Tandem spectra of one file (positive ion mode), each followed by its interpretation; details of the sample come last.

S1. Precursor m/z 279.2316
# vs [>50%]
279.232 [precursor], 81.070 [C6H9+]
# s [20-50%]
123.117 [C9H15+], 109.102 [C8H13+], 95.086 [C7H11+], 67.055 [C5H7+]
# m [5-20%]
261.221, 243.211 [C18H27+], 214.922, 213.922, 173.133, 149.024, 137.132 [C10H17+], 135.117 [C10H15+], 121.101 [C9H13+], 97.102 [C7H13+], 83.086 [C6H11+], 69.071 [C5H9+]
Annotation: Composition C18H31O2+; not identified further. Class: Fatty Acyls. RT 14.1 min.

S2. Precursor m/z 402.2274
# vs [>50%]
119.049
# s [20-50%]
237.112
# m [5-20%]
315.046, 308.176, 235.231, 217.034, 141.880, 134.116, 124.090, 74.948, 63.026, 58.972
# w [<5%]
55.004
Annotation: No annotation. RT 13.5 min.

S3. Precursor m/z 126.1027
# vs [>50%]
126.103 [precursor]
# s [20-50%]
85.077 [C4H9N2+], 68.050 [C4H6N+], 59.061 [C2H7N2+]
# m [5-20%]
111.034, 109.076 [C6H9N2+], 98.111, 86.084, 82.066 [C5H8N+], 81.045 [C4H5N2+], 70.066 [C4H8N+], 59.990, 51.061
Annotation: Composition C6H12N3+; not identified further. RT 15.6 min.

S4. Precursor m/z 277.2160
# vs [>50%]
277.216 [precursor], 135.117 [C10H15+]
# s [20-50%]
149.133 [C11H17+], 121.101 [C9H13+], 107.086 [C8H11+], 93.070 [C7H9+], 79.055 [C6H7+]
# m [5-20%]
163.148 [C12H19+], 147.117 [C11H15+], 137.060 [C8H9O2+], 133.101 [C10H13+], 119.086 [C9H11+], 109.101 [C8H13+], 95.086 [C7H11+], 81.070 [C6H9+], 69.071 [C5H9+], 67.055 [C5H7+]
# w [<5%]
161.133 [C12H17+]
Annotation: Composition C18H29O2+; not identified further. RT 13.7 min.

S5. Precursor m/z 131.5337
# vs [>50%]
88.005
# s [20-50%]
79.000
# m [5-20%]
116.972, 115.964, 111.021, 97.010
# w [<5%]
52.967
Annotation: No annotation. RT 15.5 min.

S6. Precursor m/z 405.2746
# vs [>50%]
147.077 [C5H11N2O3+], 130.050 [C5H8NO3+]
# s [20-50%]
259.206 [C18H27O+], 129.066 [C5H9N2O2+], 84.045 [C4H6NO+]
# m [5-20%]
405.275 [precursor], 388.249, 241.195 [C18H25+], 173.133 [C13H17+], 161.133 [C12H17+], 159.117 [C12H15+], 147.117 [C11H15+], 133.101 [C10H13+], 119.086 [C9H11+], 105.070 [C8H9+], 101.071 [C4H9N2O+], 83.061 [C4H7N2+]
# w [<5%]
102.055 [C4H8NO2+]
Annotation: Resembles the [M+H]+ spectrum of FA 20:4 amide of glutamine (m/z 433.3061); the precursor differs by -C2H4. That gives C23H36N2O4 ([M+H]+). Probably C2H4 fewer (chain two carbons shorter); the site is not known. The link is tentative. RT 14.1 min.

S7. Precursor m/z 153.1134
# vs [>50%]
153.114 [precursor]
# s [20-50%]
112.087 [C5H10N3+], 89.003
# m [5-20%]
136.087 [C7H10N3+], 112.018, 111.092 [C6H11N2+], 95.061 [C5H7N2+], 79.997
# w [<5%]
140.976, 126.103 [C6H12N3+], 117.960, 110.072 [C5H8N3+], 100.014, 98.008, 88.005, 85.077 [C4H9N2+], 72.081 [C4H10N+], 70.066 [C4H8N+]
Annotation: Composition C7H13N4+; not identified further. RT 16.2 min.

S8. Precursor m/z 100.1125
# vs [>50%]
83.086 [C6H11+]
# s [20-50%]
100.113 [precursor], 55.055 [C4H7+]
# m [5-20%]
83.024, 58.066 [C3H8N+], 57.045
Annotation: Composition C6H14N+; not identified further. Class: Organonitrogen compounds. RT 12.7 min.

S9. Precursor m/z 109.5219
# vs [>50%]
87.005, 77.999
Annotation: Unassigned. RT 12.5 min.

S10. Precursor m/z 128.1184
# vs [>50%]
111.092 [C6H11N2+]
# s [20-50%]
86.061, 58.066 [C3H8N+]
# m [5-20%]
128.119 [precursor], 100.088 [C4H10N3+], 85.077 [C4H9N2+], 84.056 [C3H6N3+], 79.048, 70.066 [C4H8N+]
# w [<5%]
112.953, 92.924, 55.031
Annotation: Composition C6H14N3+; not identified further. RT 15.1 min.
Candidates for C6H13N3 [M+H]+, with the chance of each: 3-(3-aminopropylamino)propanenitrile, N#CCCNCCCN 10%; (2-methyl-1,4,5,6-tetrahydropyrimidin-6-yl)methanamine, CC1=NCCC(CN)N1 6%; not listed 84%

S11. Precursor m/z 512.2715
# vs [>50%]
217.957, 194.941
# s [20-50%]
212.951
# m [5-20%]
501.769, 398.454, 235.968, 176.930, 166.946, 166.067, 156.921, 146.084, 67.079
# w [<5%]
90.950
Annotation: Unassigned. RT 14.0 min.

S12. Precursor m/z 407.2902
# vs [>50%]
130.050 [C5H8NO3+]
# s [20-50%]
147.077 [C5H11N2O3+], 129.066 [C5H9N2O2+], 84.045 [C4H6NO+]
# m [5-20%]
261.221 [C18H29O+], 121.102 [C9H13+], 101.071 [C4H9N2O+], 95.086 [C7H11+], 93.070 [C7H9+], 83.061 [C4H7N2+]
# w [<5%]
135.117 [C10H15+], 81.070 [C6H9+]
Annotation: [M+H]+ of FA 18:3 amide of glutamine, C23H38N2O4; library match, given at the level the spectrum supports. Double-bond position and branching are not determined. RT 14.6 min.

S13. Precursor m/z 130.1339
# vs [>50%]
72.081 [C4H10N+]
# s [20-50%]
113.071, 85.007
# m [5-20%]
130.134 [precursor], 126.972, 113.964, 113.107 [C6H13N2+], 110.021, 108.023, 88.040, 87.005, 85.077 [C4H9N2+], 82.053, 77.999, 76.002, 70.066 [C4H8N+], 59.061 [C2H7N2+], 55.055 [C4H7+]
Annotation: C6H16N3+; most likely C6H15N3 as [M+H]+. No structure assigned. Class: Organonitrogen compounds. RT 16.5 min.
Candidates for C6H15N3 [M+H]+, with the chance of each: N'-(4-aminobutyl)ethanimidamide, CC(N)=NCCCCN (in silico) 8%; N=CCNCCCCN (in silico) 4%; not listed 88%

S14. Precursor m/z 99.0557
# vs [>50%]
99.056 [precursor]
# s [20-50%]
82.066, 56.050 [C3H6N+]
# m [5-20%]
81.045 [C4H5N2+], 72.045 [C3H6NO+], 58.066, 58.029 [C2H4NO+], 57.045 [C2H5N2+]
# w [<5%]
91.945, 82.029 [C4H4NO+], 71.061 [C3H7N2+]
Annotation: Composition C4H7N2O+; not identified further. RT 15.4 min.

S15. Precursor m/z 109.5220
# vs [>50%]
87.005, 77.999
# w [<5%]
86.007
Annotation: No confident match or formula. RT 14.2 min.

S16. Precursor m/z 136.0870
# vs [>50%]
136.087 [precursor]
# m [5-20%]
119.060 [C7H7N2+], 109.076 [C6H9N2+], 96.069, 95.061 [C5H7N2+], 68.050 [C4H6N+]
# w [<5%]
71.897, 58.034, 57.931
Annotation: Composition C7H10N3+; not identified further. RT 16.2 min.

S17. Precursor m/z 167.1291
# vs [>50%]
167.129 [precursor]
# s [20-50%]
150.103 [C8H12N3+], 109.076 [C6H9N2+], 84.960
# m [5-20%]
126.103 [C6H12N3+], 125.973, 125.964, 125.082 [C5H9N4+], 124.087 [C6H10N3+], 122.071 [C6H8N3+], 112.087 [C5H10N3+], 111.092 [C6H11N2+], 110.072 [C5H8N3+], 98.072 [C4H8N3+], 97.077 [C5H9N2+], 85.076 [C4H9N2+], 59.061 [C2H7N2+], 56.050 [C3H6N+]
Annotation: Composition C8H15N4+; not identified further. RT 16.4 min.

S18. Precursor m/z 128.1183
# vs [>50%]
111.092 [C6H11N2+]
# s [20-50%]
58.066 [C3H8N+]
# m [5-20%]
128.118 [precursor], 100.087 [C4H10N3+], 86.061, 85.077 [C4H9N2+], 84.056 [C3H6N3+], 70.066 [C4H8N+]
Annotation: Composition C6H14N3+; not identified further. RT 15.5 min.
Candidates for C6H13N3 [M+H]+, with the chance of each: 3-(3-aminopropylamino)propanenitrile, N#CCCNCCCN 10%; (2-methyl-1,4,5,6-tetrahydropyrimidin-6-yl)methanamine, CC1=NCCC(CN)N1 6%; not listed 84%

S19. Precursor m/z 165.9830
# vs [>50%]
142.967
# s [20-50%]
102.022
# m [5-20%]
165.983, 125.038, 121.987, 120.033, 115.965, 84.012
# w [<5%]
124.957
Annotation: Unassigned. RT 13.8 min.

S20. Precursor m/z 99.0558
# vs [>50%]
99.056 [precursor]
# s [20-50%]
82.066, 56.050 [C3H6N+]
# m [5-20%]
81.045 [C4H5N2+], 72.045 [C3H6NO+], 58.066, 58.029 [C2H4NO+], 57.045 [C2H5N2+]
# w [<5%]
71.061 [C3H7N2+], 70.066, 58.049
Annotation: C4H7N2O+; most likely C4H6N2O as [M+H]+. No structure assigned. RT 15.9 min.

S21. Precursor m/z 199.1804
# vs [>50%]
199.181 [precursor], 74.097 [C4H12N+]
# s [20-50%]
100.076 [C5H10NO+]
# m [5-20%]
158.003, 117.102 [C5H13N2O+], 116.968, 116.962, 115.964, 106.992, 83.086 [C6H11+], 81.070 [C6H9+]
# w [<5%]
156.991, 156.966, 125.003, 121.102 [C9H13+]
Annotation: C11H23N2O+; most likely C11H22N2O as [M+H]+. No structure assigned. Class: Organic carbonic acids and derivatives. RT 12.7 min.
Candidates for C11H22N2O [M+H]+, with the chance of each: 3-cyclohexyl-1,1-diethylurea, CCN(CC)C(=O)NC1CCCCC1 28%; 3-(cyclopentylmethyl)-1,1-diethylurea, CCN(CC)C(=O)NCC1CCCC1 6%; not listed 66%

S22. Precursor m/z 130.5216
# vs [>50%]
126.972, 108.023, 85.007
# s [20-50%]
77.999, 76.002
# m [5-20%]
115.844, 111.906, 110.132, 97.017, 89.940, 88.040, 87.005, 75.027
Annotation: Unassigned. RT 13.3 min.

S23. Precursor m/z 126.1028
# vs [>50%]
126.103 [precursor]
# s [20-50%]
109.076 [C6H9N2+], 85.077 [C4H9N2+], 68.050 [C4H6N+], 59.061 [C2H7N2+]
# m [5-20%]
84.081 [C5H10N+], 83.061 [C4H7N2+], 70.066 [C4H8N+]
# w [<5%]
100.080, 98.072 [C4H8N3+], 96.081, 86.084, 83.086, 82.066 [C5H8N+], 58.066 [C3H8N+], 56.050 [C3H6N+]
Annotation: Composition C6H12N3+; not identified further. RT 16.0 min.

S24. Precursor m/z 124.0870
# vs [>50%]
124.087 [precursor]
# s [20-50%]
107.061 [C6H7N2+], 83.061 [C4H7N2+]
# m [5-20%]
97.076 [C5H9N2+], 86.935, 81.045 [C4H5N2+], 80.050 [C5H6N+], 71.033, 60.053, 56.050 [C3H6N+]
Annotation: Composition C6H10N3+; not identified further. RT 15.6 min.

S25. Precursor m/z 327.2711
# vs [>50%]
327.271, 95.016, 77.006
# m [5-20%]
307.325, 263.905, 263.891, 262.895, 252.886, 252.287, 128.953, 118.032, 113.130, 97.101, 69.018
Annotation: Unassigned. RT 13.1 min.

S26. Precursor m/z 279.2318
# vs [>50%]
279.232 [precursor], 109.102 [C8H13+], 95.086 [C7H11+], 81.071 [C6H9+], 67.055 [C5H7+]
# s [20-50%]
123.117 [C9H15+]
# m [5-20%]
261.221, 187.148, 173.133, 149.132 [C11H17+], 149.023, 137.132 [C10H17+], 135.117 [C10H15+], 121.101 [C9H13+], 83.086 [C6H11+], 69.071 [C5H9+]
# w [<5%]
133.101 [C10H13+], 97.102 [C7H13+]
Annotation: Composition C18H31O2+; not identified further. RT 16.1 min.

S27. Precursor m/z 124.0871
# vs [>50%]
124.087 [precursor]
# s [20-50%]
107.061 [C6H7N2+], 83.061 [C4H7N2+]
# m [5-20%]
97.077 [C5H9N2+], 81.045 [C4H5N2+], 56.050 [C3H6N+]
# w [<5%]
96.981, 80.050 [C5H6N+], 70.066 [C4H8N+]
Annotation: Composition C6H10N3+; not identified further. RT 16.4 min.

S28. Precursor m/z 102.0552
# vs [>50%]
60.045 [C2H6NO+]
# s [20-50%]
70.013, 56.965
# m [5-20%]
79.018, 61.029 [C2H5O2+]
Annotation: Composition C4H8NO2+; not identified further. Class: Carboxylic acids and derivatives. RT 13.0 min.

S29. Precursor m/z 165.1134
# vs [>50%]
165.114 [precursor]
# s [20-50%]
148.087 [C8H10N3+], 124.087 [C6H10N3+], 122.072 [C6H8N3+]
# m [5-20%]
138.103 [C7H12N3+], 125.095, 124.051, 123.092 [C7H11N2+], 113.018, 111.092 [C6H11N2+], 107.061 [C6H7N2+], 97.076 [C5H9N2+], 95.086, 83.061 [C4H7N2+], 81.071 [C6H9+], 81.045 [C4H5N2+], 70.066 [C4H8N+], 56.050 [C3H6N+]
Annotation: Composition C8H13N4+; not identified further. RT 16.2 min.

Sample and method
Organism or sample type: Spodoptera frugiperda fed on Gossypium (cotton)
MS platform: Q Exactive
Preparation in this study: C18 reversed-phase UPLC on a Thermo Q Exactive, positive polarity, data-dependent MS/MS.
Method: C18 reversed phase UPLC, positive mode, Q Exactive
Material: larval midgut content
Data set: Massive Cotton pos gutcontent faeces
